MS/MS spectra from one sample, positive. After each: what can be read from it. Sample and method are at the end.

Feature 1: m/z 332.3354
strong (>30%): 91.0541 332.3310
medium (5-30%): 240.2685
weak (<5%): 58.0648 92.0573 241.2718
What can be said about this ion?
Benzyl-dimethyl-tetradecylammonium, CCCCCCCCCCCCCC[N+](C)(C)Cc1ccccc1 or a close isomer (C23H42N, [M]+). tR 725 s.
Peak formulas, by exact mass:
  58.0648 = C3H8N+
  91.0541 = C7H7+
  240.2685 = C16H34N+ loss of C7H8
  332.3310 = precursor
Ranked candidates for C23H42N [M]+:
  0.97 Benzyl-dimethyl-tetradecylammonium, CCCCCCCCCCCCCC[N+](C)(C)Cc1ccccc1
  0.03 something else

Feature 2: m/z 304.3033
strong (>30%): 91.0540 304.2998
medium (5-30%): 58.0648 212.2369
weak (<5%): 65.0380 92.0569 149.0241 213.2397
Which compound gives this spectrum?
Benzododecinium, CCCCCCCCCCCC[N+](C)(C)Cc1ccccc1 or a close isomer (C21H38N, [M]+). tR 595 s.
Peak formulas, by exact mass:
  58.0648 = C3H8N+
  91.0540 = C7H7+
  212.2369 = C14H30N+ loss of C7H8
  304.2998 = precursor
Ranked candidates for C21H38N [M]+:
  0.95 Benzododecinium, CCCCCCCCCCCC[N+](C)(C)Cc1ccccc1
  0.05 something else

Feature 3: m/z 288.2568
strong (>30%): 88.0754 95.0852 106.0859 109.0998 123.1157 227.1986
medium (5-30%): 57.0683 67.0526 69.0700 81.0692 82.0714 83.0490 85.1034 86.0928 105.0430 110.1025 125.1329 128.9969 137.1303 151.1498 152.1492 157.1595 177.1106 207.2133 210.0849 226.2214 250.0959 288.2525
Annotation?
Composition C16H34NO3+; not identified further. tR 500 s.
Peak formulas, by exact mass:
  69.0700 = C5H9+
  81.0692 = C6H9+
  83.0490 = C5H7O+
  88.0754 = C4H10NO+
  95.0852 = C7H11+ loss of C9H23NO3
  106.0859 = C4H12NO2+ loss of C12H22O
  123.1157 = C9H15+ loss of C7H19NO3
  125.1329 = C9H17+ loss of C7H17NO3
  157.1595 = C10H21O+ loss of C6H13NO2
  227.1986 = C14H27O2+ loss of C2H7NO
  288.2525 = precursor
Ranked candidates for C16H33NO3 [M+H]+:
  0.19 N-[2-(2-hydroxyethoxy)ethyl]dodecanamide, CCCCCCCCCCCC(=O)NCCOCCO
  0.04 Lauryl diethanolamide, CCCCCCCCCCCC(=O)N(CCO)CCO
  0.77 something else

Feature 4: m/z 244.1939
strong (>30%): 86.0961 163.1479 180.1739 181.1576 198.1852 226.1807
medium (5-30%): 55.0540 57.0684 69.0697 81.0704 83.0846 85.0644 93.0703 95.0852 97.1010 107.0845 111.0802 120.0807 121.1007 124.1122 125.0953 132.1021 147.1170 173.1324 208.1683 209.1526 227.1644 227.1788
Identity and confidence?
Ion C13H26NO3+, likely [M+H]+ of C13H25NO3; structure open. tR 328 s.
Peak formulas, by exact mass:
  55.0540 = C4H7+ loss of C9H19NO3
  69.0697 = C5H9+ loss of C8H17NO3
  81.0704 = C6H9+ loss of C7H17NO3
  83.0846 = C6H11+ loss of C7H15NO3
  85.0644 = C5H9O+ loss of C8H17NO2
  86.0961 = C5H12N+ loss of C8H14O3
  93.0703 = C7H9+ loss of C6H17NO3
  95.0852 = C7H11+ loss of C6H15NO3
  97.1010 = C7H13+ loss of C6H13NO3
  107.0845 = C8H11+ loss of C5H15NO3
  111.0802 = C7H11O+ loss of C6H15NO2
  120.0807 = C8H10N+ loss of C5H16O3
  121.1007 = C9H13+ loss of C4H13NO3
  124.1122 = C8H14N+ loss of C5H12O3
  125.0953 = C8H13O+ loss of C5H13NO2
  132.1021 = C6H14NO2+ loss of C7H12O
  147.1170 = C11H15+ loss of C2H11NO3
  163.1479 = C12H19+ loss of CH7NO3
  173.1324 = C13H17+ loss of H9NO3
  180.1739 = C12H22N+ loss of CH2O2 + H2O
  181.1576 = C12H21O+ loss of CH5NO2
  198.1852 = C12H24NO+ loss of CH2O2
  208.1683 = C13H22NO+ loss of 2 H2O
  209.1526 = C13H21O2+ loss of H2O + NH3
  226.1807 = C13H24NO2+ loss of H2O
  227.1644 = C13H23O3+ loss of NH3
Ranked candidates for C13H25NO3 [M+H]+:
  0.21 13-amino-13-oxotridecanoic acid, NC(=O)CCCCCCCCCCCC(=O)O (in silico)
  0.79 something else

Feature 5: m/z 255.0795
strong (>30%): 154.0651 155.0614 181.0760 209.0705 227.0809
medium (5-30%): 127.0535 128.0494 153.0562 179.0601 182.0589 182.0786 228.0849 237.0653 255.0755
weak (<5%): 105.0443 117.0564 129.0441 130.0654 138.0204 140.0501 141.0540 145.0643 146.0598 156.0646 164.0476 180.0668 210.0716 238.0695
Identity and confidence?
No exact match. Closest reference: 11-Hydroxycanthin-6-one, O=c1cccc2c1c1cc[nH]c3ccc(=O)n2c31 ([M+H]+ 237.0659), shifted by +18.0106 (+H2O). (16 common, 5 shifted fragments) That gives C14H11N2O3+. Reads as water added: a hydrated form, or a less dehydrated ion of the same compound. The scaffold is a hypothesis. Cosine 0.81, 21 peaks. tR 319 s.
Peak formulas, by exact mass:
  127.0535 = C10H7+ loss of C4H4N2O3
  128.0494 = C9H6N+ loss of C5H5NO3
  129.0441 = C8H5N2+ loss of C6H6O3
  130.0654 = C9H8N+ loss of C5H3NO3
  140.0501 = C10H6N+ loss of C4H5NO3
  145.0643 = C10H9O+ loss of C4H2N2O2
  146.0598 = C9H8NO+ loss of C5H3NO2
  154.0651 = C11H8N+ loss of C3H3NO3
  179.0601 = C12H7N2+ loss of C2H4O3
  181.0760 = C12H9N2+ loss of C2H2O3
  182.0589 = C12H8NO+ loss of C2H3NO2
  209.0705 = C13H9N2O+ loss of CH2O2
  227.0809 = C13H11N2O2+ loss of CO
  237.0653 = C14H9N2O2+ loss of H2O
  255.0755 = precursor

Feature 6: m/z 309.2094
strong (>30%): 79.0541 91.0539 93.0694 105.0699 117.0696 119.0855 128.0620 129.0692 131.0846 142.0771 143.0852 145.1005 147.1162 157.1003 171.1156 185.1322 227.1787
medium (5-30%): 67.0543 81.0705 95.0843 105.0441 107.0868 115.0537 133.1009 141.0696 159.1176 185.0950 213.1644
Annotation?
Ion formula probably C18H29O4+. tR 352 s.
Peak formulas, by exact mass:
  67.0543 = C5H7+
  79.0541 = C6H7+
  81.0705 = C6H9+
  91.0539 = C7H7+
  93.0694 = C7H9+
  95.0843 = C7H11+
  105.0699 = C8H9+
  115.0537 = C9H7+ loss of C9H22O4
  117.0696 = C9H9+ loss of C9H20O4
  119.0855 = C9H11+ loss of C9H18O4
  128.0620 = C10H8+•
  129.0692 = C10H9+ loss of C8H20O4
  131.0846 = C10H11+ loss of C8H18O4
  133.1009 = C10H13+ loss of C8H16O4
  141.0696 = C11H9+ loss of C7H20O4
  142.0771 = C11H10+•
  143.0852 = C11H11+ loss of C7H18O4
  145.1005 = C11H13+ loss of C7H16O4
  147.1162 = C11H15+ loss of C7H14O4
  157.1003 = C12H13+ loss of C6H16O4
  159.1176 = C12H15+ loss of C6H14O4
  213.1644 = C16H21+ loss of C2H8O4
  227.1787 = C17H23+ loss of CH6O4

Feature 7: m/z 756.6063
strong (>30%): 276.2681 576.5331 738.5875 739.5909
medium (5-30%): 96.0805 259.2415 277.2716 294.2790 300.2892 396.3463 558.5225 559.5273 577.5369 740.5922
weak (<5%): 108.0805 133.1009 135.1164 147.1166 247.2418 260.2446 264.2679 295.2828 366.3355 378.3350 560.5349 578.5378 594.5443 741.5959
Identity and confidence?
Ion C43H82NO9+, likely [M+H]+ of C43H81NO9; structure open. Class: Sphingolipids. tR 610 s.
Peak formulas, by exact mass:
  96.0805 = C6H10N+
  135.1164 = C10H15+
  259.2415 = C19H31+
  276.2681 = C19H34N+
  294.2790 = C19H36NO+
  300.2892 = C18H38NO2+
  396.3463 = C24H46NO3+
  558.5225 = C37H68NO2+ loss of C6H14O7
  576.5331 = C37H70NO3+ loss of C6H12O6
  594.5443 = C37H72NO4+ loss of C6H10O5
  738.5875 = C43H80NO8+ loss of H2O
  739.5909 = C43H81NO8+•

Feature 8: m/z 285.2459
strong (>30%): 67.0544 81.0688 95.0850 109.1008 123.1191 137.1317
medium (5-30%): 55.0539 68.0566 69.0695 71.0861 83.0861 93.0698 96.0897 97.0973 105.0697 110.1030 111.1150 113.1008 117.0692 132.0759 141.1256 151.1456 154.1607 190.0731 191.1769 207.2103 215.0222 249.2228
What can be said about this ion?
Ion formula probably C17H33O3+. tR 573 s.
Peak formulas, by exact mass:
  55.0539 = C4H7+
  67.0544 = C5H7+
  69.0695 = C5H9+
  71.0861 = C5H11+
  81.0688 = C6H9+
  83.0861 = C6H11+
  93.0698 = C7H9+ loss of C10H24O3
  95.0850 = C7H11+ loss of C10H22O3
  105.0697 = C8H9+ loss of C9H24O3
  109.1008 = C8H13+ loss of C9H20O3
  117.0692 = C9H9+ loss of C8H24O3
  137.1317 = C10H17+ loss of C7H16O3
  207.2103 = C15H27+ loss of C2H6O3

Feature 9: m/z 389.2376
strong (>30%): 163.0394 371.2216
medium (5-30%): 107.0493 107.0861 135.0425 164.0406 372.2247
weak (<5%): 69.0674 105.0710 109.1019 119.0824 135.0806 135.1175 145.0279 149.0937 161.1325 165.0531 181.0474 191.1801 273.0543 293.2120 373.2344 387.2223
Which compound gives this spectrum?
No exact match. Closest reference: Ustusoic acid A, CC=CC=CC=CC(=O)OC1C=C(CO)C(O)(C(=O)O)C2(C)CCCC(C)(C)C12 ([M+H]+ 405.2272), shifted by -15.9949 (-O). 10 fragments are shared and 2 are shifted. Formula C23H32O5, [M+H]+. Likely change: one oxygen fewer (a deoxy form). Treat the relationship as a lead only. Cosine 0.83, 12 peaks. tR 460 s.
Peak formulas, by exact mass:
  107.0493 = C7H7O+
  107.0861 = C8H11+
  135.0806 = C9H11O+
  145.0279 = C9H5O2+
  163.0394 = C9H7O3+

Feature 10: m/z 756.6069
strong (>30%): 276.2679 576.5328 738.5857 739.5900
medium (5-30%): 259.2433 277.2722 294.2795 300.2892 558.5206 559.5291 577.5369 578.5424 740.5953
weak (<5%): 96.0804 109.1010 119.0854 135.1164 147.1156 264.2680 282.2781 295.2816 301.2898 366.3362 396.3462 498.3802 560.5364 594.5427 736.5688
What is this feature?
Ion C43H82NO9+, likely [M+H]+ of C43H81NO9; structure open. tR 604 s.
Peak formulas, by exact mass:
  96.0804 = C6H10N+
  119.0854 = C9H11+
  135.1164 = C10H15+
  259.2433 = C19H31+
  276.2679 = C19H34N+
  294.2795 = C19H36NO+
  300.2892 = C18H38NO2+
  559.5291 = C34H71O5+ loss of C9H11NO4
  560.5364 = C37H70NO2+ loss of C6H12O7
  576.5328 = C37H70NO3+ loss of C6H12O6
  738.5857 = C43H80NO8+ loss of H2O

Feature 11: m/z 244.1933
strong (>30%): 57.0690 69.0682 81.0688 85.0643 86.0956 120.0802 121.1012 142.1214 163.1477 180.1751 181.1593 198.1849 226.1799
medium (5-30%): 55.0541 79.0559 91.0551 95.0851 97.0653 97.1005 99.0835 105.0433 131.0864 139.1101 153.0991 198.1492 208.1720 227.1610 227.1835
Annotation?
Ion C13H26NO3+, likely [M+H]+ of C13H25NO3; structure open. tR 336 s.
Peak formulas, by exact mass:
  55.0541 = C4H7+ loss of C9H19NO3
  57.0690 = C4H9+ loss of C9H17NO3
  81.0688 = C6H9+ loss of C7H17NO3
  85.0643 = C5H9O+ loss of C8H17NO2
  86.0956 = C5H12N+ loss of C8H14O3
  91.0551 = C7H7+ loss of C6H19NO3
  95.0851 = C7H11+ loss of C6H15NO3
  97.0653 = C6H9O+ loss of C7H17NO2
  97.1005 = C7H13+ loss of C6H13NO3
  120.0802 = C8H10N+ loss of C5H16O3
  121.1012 = C9H13+ loss of C4H13NO3
  142.1214 = C8H16NO+ loss of C5H10O2
  163.1477 = C12H19+ loss of CH7NO3
  180.1751 = C12H22N+ loss of CH2O2 + H2O
  181.1593 = C12H21O+ loss of CH5NO2
  198.1492 = C11H20NO2+ loss of C2H6O
  198.1849 = C12H24NO+ loss of CH2O2
  226.1799 = C13H24NO2+ loss of H2O

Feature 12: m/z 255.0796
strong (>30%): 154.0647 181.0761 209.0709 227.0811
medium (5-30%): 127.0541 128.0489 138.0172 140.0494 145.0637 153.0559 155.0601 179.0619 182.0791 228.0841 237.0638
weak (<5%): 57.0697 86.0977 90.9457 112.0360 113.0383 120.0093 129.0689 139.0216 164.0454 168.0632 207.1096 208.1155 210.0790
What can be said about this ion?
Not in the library, but it fragments like 11-Hydroxycanthin-6-one (O=c1cccc2c1c1cc[nH]c3ccc(=O)n2c31) offset by +18.0106 = +H2O. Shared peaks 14, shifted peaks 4. Ion formula C14H11N2O3+. Treat the relationship as a lead only. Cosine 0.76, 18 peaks. tR 316 s.
Peak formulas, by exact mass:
  127.0541 = C10H7+ loss of C4H4N2O3
  128.0489 = C9H6N+ loss of C5H5NO3
  140.0494 = C10H6N+ loss of C4H5NO3
  145.0637 = C10H9O+ loss of C4H2N2O2
  154.0647 = C11H8N+ loss of C3H3NO3
  155.0601 = C10H7N2+ loss of C4H4O3
  181.0761 = C12H9N2+ loss of C2H2O3
  209.0709 = C13H9N2O+ loss of CH2O2
  227.0811 = C13H11N2O2+ loss of CO
  237.0638 = C14H9N2O2+ loss of H2O

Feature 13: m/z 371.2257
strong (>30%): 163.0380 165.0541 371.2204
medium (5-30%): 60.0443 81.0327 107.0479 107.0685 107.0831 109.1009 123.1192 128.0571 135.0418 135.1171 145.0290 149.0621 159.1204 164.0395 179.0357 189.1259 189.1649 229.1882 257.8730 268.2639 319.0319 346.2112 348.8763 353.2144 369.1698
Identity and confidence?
Composition C23H31O4+; not identified further. tR 461 s.
Peak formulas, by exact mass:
  81.0327 = C5H5O+
  107.0479 = C7H7O+
  109.1009 = C8H13+
  135.1171 = C10H15+
  145.0290 = C9H5O2+
  163.0380 = C9H7O3+
  165.0541 = C9H9O3+
  189.1259 = C13H17O+ loss of C10H14O3
  346.2112 = C21H30O4+•
  371.2204 = precursor

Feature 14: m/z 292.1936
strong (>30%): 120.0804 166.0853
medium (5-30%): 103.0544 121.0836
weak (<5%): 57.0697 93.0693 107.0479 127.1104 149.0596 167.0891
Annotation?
[M+H]+, C17H25NO3, CCCCCCCC(=O)NC(Cc1ccccc1)C(=O)O, Phe-C8:0 [level 2]. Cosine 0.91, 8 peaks. tR 407 s.
Peak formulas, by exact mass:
  93.0693 = C7H9+ loss of C10H17NO3
  103.0544 = C8H7+ loss of C9H19NO3
  107.0479 = C7H7O+ loss of C10H19NO2
  120.0804 = C8H10N+ phenylalanine immonium
  149.0596 = C9H9O2+ loss of C8H17NO
  166.0853 = C9H12NO2+ loss of C8H14O

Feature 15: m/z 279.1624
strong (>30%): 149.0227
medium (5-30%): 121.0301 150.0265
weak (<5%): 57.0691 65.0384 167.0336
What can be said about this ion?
Ion C16H23O4+, likely [M+H]+ of C16H22O4; structure open. Class: Benzene and substituted derivatives. tR 546 s.
Peak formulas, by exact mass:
  149.0227 = C8H5O3+ loss of C8H18O

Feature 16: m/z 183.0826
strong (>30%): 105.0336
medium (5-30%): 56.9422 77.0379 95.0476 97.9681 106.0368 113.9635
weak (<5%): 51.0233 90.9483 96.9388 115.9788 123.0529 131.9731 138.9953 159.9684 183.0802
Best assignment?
[M+H]+ of C13H10O: Benzophenone, O=C(c1ccccc1)c1ccccc1. tR 408 s.
Peak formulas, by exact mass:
  77.0379 = C6H5+ phenyl
  105.0336 = C7H5O+ benzoyl
  183.0802 = precursor
Ranked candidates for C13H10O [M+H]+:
  0.91 Benzophenone, O=C(c1ccccc1)c1ccccc1
  0.09 something else

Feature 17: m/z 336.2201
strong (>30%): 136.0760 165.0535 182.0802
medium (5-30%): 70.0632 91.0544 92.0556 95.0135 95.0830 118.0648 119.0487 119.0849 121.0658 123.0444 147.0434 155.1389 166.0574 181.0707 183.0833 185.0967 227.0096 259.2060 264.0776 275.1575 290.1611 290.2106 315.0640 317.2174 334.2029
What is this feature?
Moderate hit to C10:0 N-Acyl Tyrosine, c1cc(CC(NC(=O)CCCCCCCCC)C(=O)O)ccc1O; C19H29NO4 as [M+H]+. The formula is firmer than the structure. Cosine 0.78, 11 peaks. tR 400 s.
Peak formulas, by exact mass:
  91.0544 = C7H7+
  119.0487 = C8H7O+
  123.0444 = C7H7O2+
  136.0760 = C8H10NO+
  147.0434 = C9H7O2+ loss of C10H23NO2
  165.0535 = C9H9O3+ loss of C10H21NO
  182.0802 = C9H12NO3+ loss of C10H18O
  290.2106 = C18H28NO2+ loss of CH2O2

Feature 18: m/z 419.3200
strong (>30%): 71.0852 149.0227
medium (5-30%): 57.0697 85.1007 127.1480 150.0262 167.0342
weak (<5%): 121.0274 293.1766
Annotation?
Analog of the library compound (CC(CC(=O)OCC=CCO)C1CCC2C3CCC4CC(O)CCC4(C)C3CCC12C); mass difference -14.0157, -CH2. 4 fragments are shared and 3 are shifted. Ion C26H43O4+, neutral C26H42O4. Reads as one CH2 fewer (demethylated form or lower homolog). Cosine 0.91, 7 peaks. tR 674 s.
Peak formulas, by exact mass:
  57.0697 = C4H9+
  71.0852 = C5H11+
  85.1007 = C6H13+
  121.0274 = C7H5O2+
  127.1480 = C9H19+
  149.0227 = C8H5O3+
  167.0342 = C8H7O4+

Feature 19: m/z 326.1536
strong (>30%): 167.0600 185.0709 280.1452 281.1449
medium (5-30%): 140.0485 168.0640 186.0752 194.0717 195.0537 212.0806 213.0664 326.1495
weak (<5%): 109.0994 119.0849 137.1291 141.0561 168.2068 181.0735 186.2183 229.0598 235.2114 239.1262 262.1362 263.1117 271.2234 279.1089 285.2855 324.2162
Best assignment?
Ion C18H20N3O3+, likely [M+H]+ of C18H19N3O3; structure open. tR 449 s.
Peak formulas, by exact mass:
  140.0485 = C10H6N+ loss of C8H14N2O3
  167.0600 = C11H7N2+ loss of C7H13NO3
  185.0709 = C11H9N2O+ loss of C7H11NO2
  194.0717 = C12H8N3+ loss of C6H12O3
  195.0537 = C12H7N2O+ loss of C6H13NO2
  212.0806 = C12H10N3O+ loss of C6H10O2
  213.0664 = C12H9N2O2+ loss of C6H11NO
  280.1452 = C17H18N3O+ loss of CH2O2
  326.1495 = precursor
Ranked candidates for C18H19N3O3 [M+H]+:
  0.12 CCC(C)C(NC(=O)c1cc2c(cn1)[nH]c1ccccc12)C(=O)O
  0.09 CCC(C)C(NC(=O)c1nccc2c1[nH]c1ccccc12)C(=O)O (in silico)
  0.05 CC(C)CC(NC(=O)c1cc2c(cn1)[nH]c1ccccc12)C(=O)O
  0.74 something else

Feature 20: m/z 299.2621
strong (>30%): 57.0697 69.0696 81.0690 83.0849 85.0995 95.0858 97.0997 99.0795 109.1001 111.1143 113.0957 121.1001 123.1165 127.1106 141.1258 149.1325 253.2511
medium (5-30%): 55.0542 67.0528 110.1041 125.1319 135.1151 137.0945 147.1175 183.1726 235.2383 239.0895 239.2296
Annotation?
Ion C18H35O3+, likely [M+H]+ of C18H34O3; structure open. tR 583 s.
Peak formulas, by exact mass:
  55.0542 = C4H7+
  57.0697 = C4H9+
  69.0696 = C5H9+
  81.0690 = C6H9+
  83.0849 = C6H11+
  95.0858 = C7H11+
  99.0795 = C6H11O+
  109.1001 = C8H13+ loss of C10H22O3
  113.0957 = C7H13O+ loss of C11H22O2
  121.1001 = C9H13+ loss of C9H22O3
  123.1165 = C9H15+ loss of C9H20O3
  125.1319 = C9H17+ loss of C9H18O3
  127.1106 = C8H15O+ loss of C10H20O2
  147.1175 = C11H15+ loss of C7H20O3
  149.1325 = C11H17+ loss of C7H18O3
  253.2511 = C17H33O+ loss of CH2O2
Ranked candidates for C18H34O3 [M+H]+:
  0.17 12-Oxooctadecanoic acid, CCCCCCC(=O)CCCCCCCCCCC(=O)O
  0.04 9-Oxooctadecanoic acid, CCCCCCCCCC(=O)CCCCCCCC(=O)O
  0.79 something else

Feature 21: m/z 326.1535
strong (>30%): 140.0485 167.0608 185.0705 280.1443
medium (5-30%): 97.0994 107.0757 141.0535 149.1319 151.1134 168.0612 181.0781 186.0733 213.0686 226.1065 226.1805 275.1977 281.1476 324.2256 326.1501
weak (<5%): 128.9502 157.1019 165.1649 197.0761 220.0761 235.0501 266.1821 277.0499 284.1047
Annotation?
Ion C18H20N3O3+, likely [M+H]+ of C18H19N3O3; structure open. tR 452 s.
Peak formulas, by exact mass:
  140.0485 = C10H6N+ loss of C8H14N2O3
  157.1019 = C12H13+ loss of C6H7N3O3
  167.0608 = C11H7N2+ loss of C7H13NO3
  185.0705 = C11H9N2O+ loss of C7H11NO2
  213.0686 = C17H9+ loss of CH11N3O3
  220.0761 = C15H10NO+ loss of C3H10N2O2
  280.1443 = C17H18N3O+ loss of CH2O2
  326.1501 = precursor
Ranked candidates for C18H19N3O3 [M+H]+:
  0.12 CCC(C)C(NC(=O)c1cc2c(cn1)[nH]c1ccccc12)C(=O)O
  0.09 CCC(C)C(NC(=O)c1nccc2c1[nH]c1ccccc12)C(=O)O (in silico)
  0.05 CC(C)CC(NC(=O)c1cc2c(cn1)[nH]c1ccccc12)C(=O)O
  0.74 something else

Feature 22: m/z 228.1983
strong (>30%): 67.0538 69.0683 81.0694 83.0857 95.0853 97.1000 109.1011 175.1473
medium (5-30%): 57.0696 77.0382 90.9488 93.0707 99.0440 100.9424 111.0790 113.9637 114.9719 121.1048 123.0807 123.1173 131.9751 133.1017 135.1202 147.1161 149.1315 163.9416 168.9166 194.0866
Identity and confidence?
Composition C13H26NO2+; not identified further. tR 389 s.
Peak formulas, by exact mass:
  57.0696 = C4H9+ loss of C9H17NO2
  67.0538 = C5H7+ loss of C8H19NO2
  77.0382 = C6H5+ loss of C7H21NO2
  81.0694 = C6H9+ loss of C7H17NO2
  83.0857 = C6H11+ loss of C7H15NO2
  93.0707 = C7H9+ loss of C6H17NO2
  95.0853 = C7H11+ loss of C6H15NO2
  97.1000 = C7H13+ loss of C6H13NO2
  99.0440 = C5H7O2+ loss of C8H19N
  109.1011 = C8H13+ loss of C5H13NO2
  123.0807 = C8H11O+ loss of C5H15NO
  123.1173 = C9H15+ loss of C4H11NO2
  133.1017 = C10H13+ loss of C3H13NO2
  147.1161 = C11H15+ loss of C2H11NO2
  149.1315 = C11H17+ loss of C2H9NO2
  175.1473 = C13H19+ loss of 2 H2O + NH3

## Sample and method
MS platform: Xevo G2 Q-Tof
This injection: run type: medium control
Study: Stachybotrys at
